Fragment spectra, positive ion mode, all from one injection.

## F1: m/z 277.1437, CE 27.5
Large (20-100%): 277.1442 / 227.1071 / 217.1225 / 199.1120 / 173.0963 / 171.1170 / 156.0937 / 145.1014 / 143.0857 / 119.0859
The ion is C16H21O4+. (p = 0.99).
Peak assignments: m/z 277.1442 C16H21O4+ precursor | m/z 227.1071 C15H15O2+ (CH6O2 lost) | m/z 217.1225 C14H17O2+ (C2H4O2 lost) | m/z 199.1120 C14H15O+ (C2H6O3 lost) | m/z 173.0963 C12H13O+ | m/z 171.1170 C13H15+ | m/z 156.0937 C12H12+• | m/z 145.1014 C11H13+ | m/z 143.0857 C11H11+ | m/z 119.0859 C9H11+

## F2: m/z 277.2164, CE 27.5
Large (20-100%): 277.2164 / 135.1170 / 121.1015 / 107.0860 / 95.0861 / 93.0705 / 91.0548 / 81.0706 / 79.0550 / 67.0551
The ion is C18H29O2+. Class: Fatty Acyls. (p = 1.00).
Peak assignments: m/z 277.2164 C18H29O2+ precursor | m/z 135.1170 C10H15+ | m/z 121.1015 C9H13+ | m/z 107.0860 C8H11+ | m/z 95.0861 C7H11+ | m/z 93.0705 C7H9+ | m/z 91.0548 C7H7+ | m/z 81.0706 C6H9+ | m/z 79.0550 C6H7+ | m/z 67.0551 C5H7+

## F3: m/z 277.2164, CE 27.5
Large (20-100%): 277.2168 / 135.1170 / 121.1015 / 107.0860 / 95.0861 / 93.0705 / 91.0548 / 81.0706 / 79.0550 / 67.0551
The ion is C18H29O2+. Class: Fatty Acyls. (p = 1.00).
Peak assignments: m/z 277.2168 C18H29O2+ precursor | m/z 135.1170 C10H15+ | m/z 121.1015 C9H13+ | m/z 107.0860 C8H11+ | m/z 95.0861 C7H11+ | m/z 93.0705 C7H9+ | m/z 91.0548 C7H7+ | m/z 81.0706 C6H9+ | m/z 79.0550 C6H7+ | m/z 67.0551 C5H7+

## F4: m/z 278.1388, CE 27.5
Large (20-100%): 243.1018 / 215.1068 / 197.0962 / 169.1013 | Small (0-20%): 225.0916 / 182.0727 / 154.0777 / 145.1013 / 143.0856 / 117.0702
Likely formula C15H16O4 ([M+NH4]+, ion C15H20NO4+). Class: Prenol lipids. (p = 0.99).
Peak assignments: m/z 243.1018 C15H15O3+ (H2O + NH3 lost) | m/z 225.0916 C15H13O2+ (2 H2O + NH3 lost) | m/z 215.1068 C14H15O2+ (CH5NO2 lost) | m/z 197.0962 C14H13O+ (CH7NO3 lost) | m/z 182.0727 C13H10O+• | m/z 169.1013 C13H13+ | m/z 154.0777 C12H10+• | m/z 145.1013 C11H13+ | m/z 143.0856 C11H11+ | m/z 117.0702 C9H9+

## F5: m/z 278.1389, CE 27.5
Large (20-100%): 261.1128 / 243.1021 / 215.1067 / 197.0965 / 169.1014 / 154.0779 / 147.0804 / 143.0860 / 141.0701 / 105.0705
Likely formula C15H16O4 ([M+NH4]+, ion C15H20NO4+). Class: Prenol lipids. (p = 0.97).
Peak assignments: m/z 261.1128 C15H17O4+ (NH3 lost) | m/z 243.1021 C15H15O3+ (H2O + NH3 lost) | m/z 215.1067 C14H15O2+ (CH5NO2 lost) | m/z 197.0965 C14H13O+ (CH7NO3 lost) | m/z 169.1014 C13H13+ | m/z 154.0779 C12H10+• | m/z 147.0804 C10H11O+ | m/z 143.0860 C11H11+ | m/z 141.0701 C11H9+ | m/z 105.0705 C8H9+

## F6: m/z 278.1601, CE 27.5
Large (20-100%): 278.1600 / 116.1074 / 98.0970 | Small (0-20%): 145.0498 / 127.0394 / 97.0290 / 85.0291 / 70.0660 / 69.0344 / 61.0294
Likely formula C12H23NO6 ([M+H]+, ion C12H24NO6+). (p = 0.96).
Peak assignments: m/z 278.1600 C12H24NO6+ precursor | m/z 116.1074 C6H14NO+ | m/z 98.0970 C6H12N+ | m/z 97.0290 C5H5O2+ | m/z 85.0291 C4H5O2+ | m/z 70.0660 C4H8N+ | m/z 69.0344 C4H5O+
Candidates for C12H23NO6 [M+H]+, with the chance of each: CN1CCC(OC2OC(CO)C(O)C(O)C2O)CC1 (in silico) 0.12 | something else 0.88

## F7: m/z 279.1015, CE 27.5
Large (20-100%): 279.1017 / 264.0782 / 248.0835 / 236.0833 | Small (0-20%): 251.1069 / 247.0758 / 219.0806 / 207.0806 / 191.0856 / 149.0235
The ion is C18H15O3+. (p = 1.00).
Peak assignments: m/z 279.1017 C18H15O3+ precursor | m/z 264.0782 C17H12O3+• | m/z 251.1069 C17H15O2+ (CO lost) | m/z 248.0835 C17H12O2+• | m/z 247.0758 C17H11O2+ (CH4O lost) | m/z 236.0833 C16H12O2+• | m/z 219.0806 C16H11O+ (C2H4O2 lost) | m/z 207.0806 C15H11O+ (C3H4O2 lost) | m/z 191.0856 C15H11+ (C3H4O3 lost) | m/z 149.0235 C8H5O3+

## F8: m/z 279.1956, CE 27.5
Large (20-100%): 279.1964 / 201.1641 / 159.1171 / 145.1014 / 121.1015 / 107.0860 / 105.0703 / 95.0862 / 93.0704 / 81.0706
The ion is C17H27O3+. (p = 1.00).
Peak assignments: m/z 279.1964 C17H27O3+ precursor | m/z 201.1641 C15H21+ (C2H6O3 lost) | m/z 159.1171 C12H15+ | m/z 145.1014 C11H13+ | m/z 121.1015 C9H13+ | m/z 107.0860 C8H11+ | m/z 105.0703 C8H9+ | m/z 95.0862 C7H11+ | m/z 93.0704 C7H9+ | m/z 81.0706 C6H9+

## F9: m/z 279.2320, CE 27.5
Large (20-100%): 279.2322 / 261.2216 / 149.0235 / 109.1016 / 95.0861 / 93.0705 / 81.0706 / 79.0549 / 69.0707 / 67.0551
The ion is C18H31O2+. Class: Fatty Acyls. (p = 1.00).
Peak assignments: m/z 279.2322 C18H31O2+ precursor | m/z 261.2216 C18H29O+ (H2O lost) | m/z 109.1016 C8H13+ | m/z 95.0861 C7H11+ | m/z 93.0705 C7H9+ | m/z 81.0706 C6H9+ | m/z 79.0549 C6H7+ | m/z 69.0707 C5H9+ | m/z 67.0551 C5H7+

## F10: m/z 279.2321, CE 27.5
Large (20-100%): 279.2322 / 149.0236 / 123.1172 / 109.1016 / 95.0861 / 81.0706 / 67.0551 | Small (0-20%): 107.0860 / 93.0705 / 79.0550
The ion is C18H31O2+. Class: Fatty Acyls. (p = 1.00).
Peak assignments: m/z 279.2322 C18H31O2+ precursor | m/z 123.1172 C9H15+ | m/z 109.1016 C8H13+ | m/z 107.0860 C8H11+ | m/z 95.0861 C7H11+ | m/z 93.0705 C7H9+ | m/z 81.0706 C6H9+ | m/z 79.0550 C6H7+ | m/z 67.0551 C5H7+

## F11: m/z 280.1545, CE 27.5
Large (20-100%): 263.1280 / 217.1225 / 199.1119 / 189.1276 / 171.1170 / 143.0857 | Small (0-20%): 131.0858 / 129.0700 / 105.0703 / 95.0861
Likely formula C15H18O4 ([M+NH4]+, ion C15H22NO4+). Class: Prenol lipids. (p = 0.99).
Peak assignments: m/z 263.1280 C15H19O4+ (NH3 lost) | m/z 217.1225 C14H17O2+ (CH5NO2 lost) | m/z 199.1119 C14H15O+ (CH7NO3 lost) | m/z 189.1276 C13H17O+ (C2H5NO3 lost) | m/z 171.1170 C13H15+ | m/z 143.0857 C11H11+ | m/z 131.0858 C10H11+ | m/z 129.0700 C10H9+ | m/z 105.0703 C8H9+ | m/z 95.0861 C7H11+

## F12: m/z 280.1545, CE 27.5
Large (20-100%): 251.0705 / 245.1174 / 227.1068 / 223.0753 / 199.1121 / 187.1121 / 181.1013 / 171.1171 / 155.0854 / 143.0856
The ion is C15H22NO4+. Class: Prenol lipids. (p = 1.00).
Peak assignments: m/z 245.1174 C15H17O3+ (H2O + NH3 lost) | m/z 227.1068 C15H15O2+ (2 H2O + NH3 lost) | m/z 199.1121 C14H15O+ (CH7NO3 lost) | m/z 187.1121 C13H15O+ (C2H7NO3 lost) | m/z 181.1013 C14H13+ (CH9NO4 lost) | m/z 171.1171 C13H15+ | m/z 155.0854 C12H11+ | m/z 143.0856 C11H11+

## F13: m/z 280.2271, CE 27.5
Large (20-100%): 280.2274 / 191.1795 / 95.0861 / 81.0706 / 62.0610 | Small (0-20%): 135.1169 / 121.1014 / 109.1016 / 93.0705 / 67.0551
The ion is C17H30NO2+. (p = 0.99).
Peak assignments: m/z 280.2274 C17H30NO2+ precursor | m/z 191.1795 C14H23+ (C3H7NO2 lost) | m/z 135.1169 C10H15+ | m/z 121.1014 C9H13+ | m/z 109.1016 C8H13+ | m/z 95.0861 C7H11+ | m/z 93.0705 C7H9+ | m/z 81.0706 C6H9+ | m/z 67.0551 C5H7+ | m/z 62.0610 C2H8NO+

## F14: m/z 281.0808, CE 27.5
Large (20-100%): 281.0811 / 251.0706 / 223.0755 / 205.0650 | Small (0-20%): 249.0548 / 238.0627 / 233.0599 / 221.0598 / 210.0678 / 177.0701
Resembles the [M+H]+ spectrum of 4-(3,4-dihydroxyphenyl)-6,7-dihydroxynaphthalene-2-carboxylic acid (O=C(O)c1cc(-c2ccc(O)c(O)c2)c2cc(O)c(O)cc2c1, m/z 313.0707); the precursor differs by -O2. 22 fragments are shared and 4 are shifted. Likely C17H12O4, observed as [M+H]+. The formula is firmer than the structure.
Peak assignments: m/z 281.0811 C17H13O4+ precursor | m/z 251.0706 C16H11O3+ (CH2O lost) | m/z 249.0548 C16H9O3+ (CH4O lost) | m/z 233.0599 C16H9O2+ (CH4O2 lost) | m/z 223.0755 C15H11O2+ (C2H2O2 lost) | m/z 221.0598 C15H9O2+ (C2H4O2 lost) | m/z 205.0650 C15H9O+ (C2H4O3 lost) | m/z 177.0701 C14H9+

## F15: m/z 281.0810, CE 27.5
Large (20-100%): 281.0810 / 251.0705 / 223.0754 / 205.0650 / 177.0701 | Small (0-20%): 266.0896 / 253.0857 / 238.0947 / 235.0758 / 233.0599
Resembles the [M+H]+ spectrum of 4-(3,4-dihydroxyphenyl)-6,7-dihydroxynaphthalene-2-carboxylic acid (O=C(O)c1cc(-c2ccc(O)c(O)c2)c2cc(O)c(O)cc2c1, m/z 313.0707); the precursor differs by -O2. (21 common, 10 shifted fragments) Formula C17H12O4, [M+H]+. The formula is firmer than the structure.
Peak assignments: m/z 281.0810 C17H13O4+ precursor | m/z 251.0705 C16H11O3+ (CH2O lost) | m/z 235.0758 C16H11O2+ (CH2O2 lost) | m/z 233.0599 C16H9O2+ (CH4O2 lost) | m/z 223.0754 C15H11O2+ (C2H2O2 lost) | m/z 205.0650 C15H9O+ (C2H4O3 lost) | m/z 177.0701 C14H9+

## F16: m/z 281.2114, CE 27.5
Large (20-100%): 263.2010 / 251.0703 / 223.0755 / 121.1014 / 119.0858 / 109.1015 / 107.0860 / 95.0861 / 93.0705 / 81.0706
The ion is C17H29O3+. (p = 1.00).
Peak assignments: m/z 263.2010 C17H27O2+ (H2O lost) | m/z 121.1014 C9H13+ | m/z 119.0858 C9H11+ | m/z 109.1015 C8H13+ | m/z 107.0860 C8H11+ | m/z 95.0861 C7H11+ | m/z 93.0705 C7H9+ | m/z 81.0706 C6H9+

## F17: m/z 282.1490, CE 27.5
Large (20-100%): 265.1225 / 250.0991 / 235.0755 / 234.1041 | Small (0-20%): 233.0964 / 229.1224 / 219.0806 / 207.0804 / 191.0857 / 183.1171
The ion is C18H20NO2+. (p = 1.00).
Peak assignments: m/z 265.1225 C18H17O2+ (NH3 lost) | m/z 250.0991 C17H14O2+• | m/z 234.1041 C17H14O+• | m/z 233.0964 C17H13O+ (CH7NO lost) | m/z 229.1224 C15H17O2+ (C3H3N lost) | m/z 219.0806 C16H11O+ (C2H9NO lost) | m/z 207.0804 C15H11O+ (C3H9NO lost) | m/z 191.0857 C15H11+ (C3H9NO2 lost) | m/z 183.1171 C14H15+ (C4H5NO2 lost)

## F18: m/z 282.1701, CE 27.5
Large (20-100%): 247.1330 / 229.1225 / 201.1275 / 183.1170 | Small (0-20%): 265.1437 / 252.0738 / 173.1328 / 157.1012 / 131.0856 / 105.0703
Likely formula C15H20O4 ([M+NH4]+, ion C15H24NO4+). Class: Prenol lipids. (p = 0.92).
Peak assignments: m/z 265.1437 C15H21O4+ (NH3 lost) | m/z 247.1330 C15H19O3+ (H2O + NH3 lost) | m/z 229.1225 C15H17O2+ (2 H2O + NH3 lost) | m/z 201.1275 C14H17O+ (CH7NO3 lost) | m/z 183.1170 C14H15+ (CH9NO4 lost) | m/z 173.1328 C13H17+ | m/z 157.1012 C12H13+ | m/z 131.0856 C10H11+ | m/z 105.0703 C8H9+

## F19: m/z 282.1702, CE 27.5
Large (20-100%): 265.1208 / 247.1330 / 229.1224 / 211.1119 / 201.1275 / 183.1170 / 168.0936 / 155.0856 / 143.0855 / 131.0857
Likely formula C15H20O4 ([M+NH4]+, ion C15H24NO4+). Class: Prenol lipids. (p = 0.90).
Peak assignments: m/z 247.1330 C15H19O3+ (H2O + NH3 lost) | m/z 229.1224 C15H17O2+ (2 H2O + NH3 lost) | m/z 211.1119 C15H15O+ (H9NO3 lost) | m/z 201.1275 C14H17O+ (CH7NO3 lost) | m/z 183.1170 C14H15+ (CH9NO4 lost) | m/z 168.0936 C13H12+• | m/z 155.0856 C12H11+ | m/z 143.0855 C11H11+ | m/z 131.0857 C10H11+

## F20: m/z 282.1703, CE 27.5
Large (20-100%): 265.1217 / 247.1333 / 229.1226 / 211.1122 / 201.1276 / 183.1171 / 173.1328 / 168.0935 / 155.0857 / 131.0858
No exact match. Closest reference: 4,6-Dihydroxy-5a-methyl-3-methylene-2-oxododecahydronaphtho[1,2-b]furan-9-carbaldehyde, C=C1C(=O)OC2C1C(O)CC1(C)C(O)CCC(C=O)C21 ([M+NH4]+ 298.1649), shifted by -15.9949 (-O). (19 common, 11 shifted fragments) Likely C15H20O4, observed as [M+NH4]+. Treat the relationship as a lead only.
Peak assignments: m/z 247.1333 C15H19O3+ (H2O + NH3 lost) | m/z 229.1226 C15H17O2+ (2 H2O + NH3 lost) | m/z 211.1122 C15H15O+ (H9NO3 lost) | m/z 201.1276 C14H17O+ (CH7NO3 lost) | m/z 183.1171 C14H15+ (CH9NO4 lost) | m/z 168.0935 C13H12+• | m/z 155.0857 C12H11+ | m/z 131.0858 C10H11+

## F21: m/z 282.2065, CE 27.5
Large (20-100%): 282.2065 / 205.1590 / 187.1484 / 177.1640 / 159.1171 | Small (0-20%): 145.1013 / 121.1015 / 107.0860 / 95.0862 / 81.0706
The ion is C16H28NO3+. (p = 0.99).
Peak assignments: m/z 282.2065 C16H28NO3+ precursor | m/z 205.1590 C14H21O+ (C2H7NO2 lost) | m/z 187.1484 C14H19+ (C2H9NO3 lost) | m/z 177.1640 C13H21+ | m/z 145.1013 C11H13+ | m/z 121.1015 C9H13+ | m/z 107.0860 C8H11+ | m/z 95.0862 C7H11+ | m/z 81.0706 C6H9+

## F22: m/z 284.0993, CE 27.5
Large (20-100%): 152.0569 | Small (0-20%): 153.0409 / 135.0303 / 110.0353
Likely formula C10H13N5O5 ([M+H]+, ion C10H14N5O5+). Class: Purine nucleosides. (p = 1.00).
Peak assignments: m/z 153.0409 C5H5N4O2+ | m/z 152.0569 C5H6N5O+ | m/z 135.0303 C5H3N4O+
Candidates for C10H13N5O5 [M+H]+, with the chance of each: Guanosine, Nc1nc2c(ncn2C2OC(CO)C(O)C2O)c(=O)[nH]1 0.43 | something else 0.57

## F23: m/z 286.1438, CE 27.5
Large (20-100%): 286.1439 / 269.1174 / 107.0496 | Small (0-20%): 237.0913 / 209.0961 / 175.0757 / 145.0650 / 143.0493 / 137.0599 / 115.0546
Coclaurine, C17H19NO3, [M+H]+, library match (level 2). SMILES COc1cc2c(cc1O)C(Cc1ccc(O)cc1)NCC2. Compound class: Organoheterocyclic compounds > Isoquinolines and derivatives.
Peak assignments: m/z 286.1439 C17H20NO3+ precursor | m/z 269.1174 C17H17O3+ (NH3 lost) | m/z 237.0913 C16H13O2+ (CH7NO lost) | m/z 209.0961 C15H13O+ (C2H7NO2 lost) | m/z 175.0757 C11H11O2+ | m/z 145.0650 C10H9O+ | m/z 143.0493 C10H7O+ | m/z 137.0599 C8H9O2+ | m/z 115.0546 C9H7+ | m/z 107.0496 C7H7O+ hydroxybenzyl

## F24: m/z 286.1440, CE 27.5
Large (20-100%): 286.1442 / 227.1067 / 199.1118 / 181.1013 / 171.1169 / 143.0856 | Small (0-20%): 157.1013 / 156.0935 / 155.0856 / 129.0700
The ion is C17H20NO3+. (p = 0.99).
Peak assignments: m/z 286.1442 C17H20NO3+ precursor | m/z 227.1067 C15H15O2+ (C2H5NO lost) | m/z 199.1118 C14H15O+ (C3H5NO2 lost) | m/z 181.1013 C14H13+ | m/z 171.1169 C13H15+ | m/z 157.1013 C12H13+ | m/z 156.0935 C12H12+• | m/z 155.0856 C12H11+ | m/z 143.0856 C11H11+ | m/z 129.0700 C10H9+

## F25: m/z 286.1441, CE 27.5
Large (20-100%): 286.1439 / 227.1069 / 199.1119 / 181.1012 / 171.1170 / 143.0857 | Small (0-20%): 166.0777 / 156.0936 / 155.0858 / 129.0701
The ion is C17H20NO3+. (p = 0.99).
Peak assignments: m/z 286.1439 C17H20NO3+ precursor | m/z 227.1069 C15H15O2+ (C2H5NO lost) | m/z 199.1119 C14H15O+ (C3H5NO2 lost) | m/z 181.1012 C14H13+ | m/z 171.1170 C13H15+ | m/z 166.0777 C13H10+• | m/z 156.0936 C12H12+• | m/z 155.0858 C12H11+ | m/z 143.0857 C11H11+ | m/z 129.0701 C10H9+

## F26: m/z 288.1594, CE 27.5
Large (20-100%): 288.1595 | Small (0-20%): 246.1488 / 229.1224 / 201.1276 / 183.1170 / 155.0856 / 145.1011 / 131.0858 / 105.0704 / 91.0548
The ion is C17H22NO3+. (p = 0.95).
Peak assignments: m/z 288.1595 C17H22NO3+ precursor | m/z 246.1488 C15H20NO2+ (C2H2O lost) | m/z 229.1224 C15H17O2+ (C2H5NO lost) | m/z 201.1276 C14H17O+ (C3H5NO2 lost) | m/z 183.1170 C14H15+ | m/z 155.0856 C12H11+ | m/z 145.1011 C11H13+ | m/z 131.0858 C10H11+ | m/z 105.0704 C8H9+ | m/z 91.0548 C7H7+

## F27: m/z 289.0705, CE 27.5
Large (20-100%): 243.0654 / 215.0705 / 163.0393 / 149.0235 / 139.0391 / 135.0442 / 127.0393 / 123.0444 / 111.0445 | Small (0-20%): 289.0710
Likely formula C15H12O6 ([M+H]+, ion C15H13O6+). (p = 0.94).
Peak assignments: m/z 289.0710 C15H13O6+ precursor | m/z 243.0654 C14H11O4+ (CH2O2 lost) | m/z 215.0705 C13H11O3+ (C2H2O3 lost) | m/z 163.0393 C9H7O3+ | m/z 149.0235 C8H5O3+ | m/z 139.0391 C7H7O3+ | m/z 135.0442 C8H7O2+ | m/z 127.0393 C6H7O3+ | m/z 123.0444 C7H7O2+ | m/z 111.0445 C6H7O2+
Candidates for C15H12O6 [M+H]+, with the chance of each: O=C1Cc2c(O)cc(O)cc2OC1c1ccc(O)c(O)c1 0.09 | 4-(5,7-dihydroxy-2H-chromen-3-yl)benzene-1,2,3-triol, Oc1cc(O)c2c(c1)OCC(c1ccc(O)c(O)c1O)=C2 0.05 | 2-(2,6-dihydroxyphenyl)-5,7-dihydroxy-4H-chromen-3-one, O=C1Cc2c(O)cc(O)cc2OC1c1c(O)cccc1O 0.03 | something else 0.83

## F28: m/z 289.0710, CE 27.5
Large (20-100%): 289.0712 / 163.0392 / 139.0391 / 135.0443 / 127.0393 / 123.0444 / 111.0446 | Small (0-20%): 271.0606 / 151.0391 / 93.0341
Likely formula C15H12O6 ([M+H]+, ion C15H13O6+). (p = 0.95).
Peak assignments: m/z 289.0712 C15H13O6+ precursor | m/z 271.0606 C15H11O5+ (H2O lost) | m/z 163.0392 C9H7O3+ | m/z 151.0391 C8H7O3+ | m/z 139.0391 C7H7O3+ | m/z 135.0443 C8H7O2+ | m/z 127.0393 C6H7O3+ | m/z 123.0444 C7H7O2+ | m/z 111.0446 C6H7O2+ | m/z 93.0341 C6H5O+
Candidates for C15H12O6 [M+H]+, with the chance of each: 2-(3,4-dihydroxyphenyl)-2H-chromene-3,5,7-triol, OC1=Cc2c(O)cc(O)cc2OC1c1ccc(O)c(O)c1 0.12 | Oc1ccc2c(c1)OC1c3c(O)cc(O)cc3OC2C1O 0.06 | 2-(2,6-dihydroxyphenyl)-5,7-dihydroxy-4H-chromen-3-one, O=C1Cc2c(O)cc(O)cc2OC1c1c(O)cccc1O 0.05 | something else 0.77

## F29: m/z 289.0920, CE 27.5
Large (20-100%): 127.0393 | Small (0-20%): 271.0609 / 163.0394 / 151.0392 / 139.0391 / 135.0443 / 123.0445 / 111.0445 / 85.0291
The ion is C12H17O8+. Class: Organooxygen compounds. (p = 1.00).
Peak assignments: m/z 163.0394 C9H7O3+ | m/z 139.0391 C7H7O3+ | m/z 135.0443 C8H7O2+ | m/z 127.0393 C6H7O3+ | m/z 123.0445 C7H7O2+ | m/z 111.0445 C6H7O2+ | m/z 85.0291 C4H5O2+

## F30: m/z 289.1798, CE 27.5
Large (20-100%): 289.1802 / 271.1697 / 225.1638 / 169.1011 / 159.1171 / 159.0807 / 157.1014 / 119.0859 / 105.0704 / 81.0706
The ion is C18H25O3+. (p = 1.00).
Peak assignments: m/z 289.1802 C18H25O3+ precursor | m/z 271.1697 C18H23O2+ (H2O lost) | m/z 225.1638 C17H21+ (CH2O2 + H2O lost) | m/z 169.1011 C13H13+ | m/z 159.1171 C12H15+ | m/z 159.0807 C11H11O+ | m/z 157.1014 C12H13+ | m/z 119.0859 C9H11+ | m/z 105.0704 C8H9+ | m/z 81.0706 C6H9+

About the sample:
Source given for the study: Laurus nobilis
MS platform: Q Exactive
Project: Reference metabolome of Laurus nobilis, several tissues, redundant spectra removed
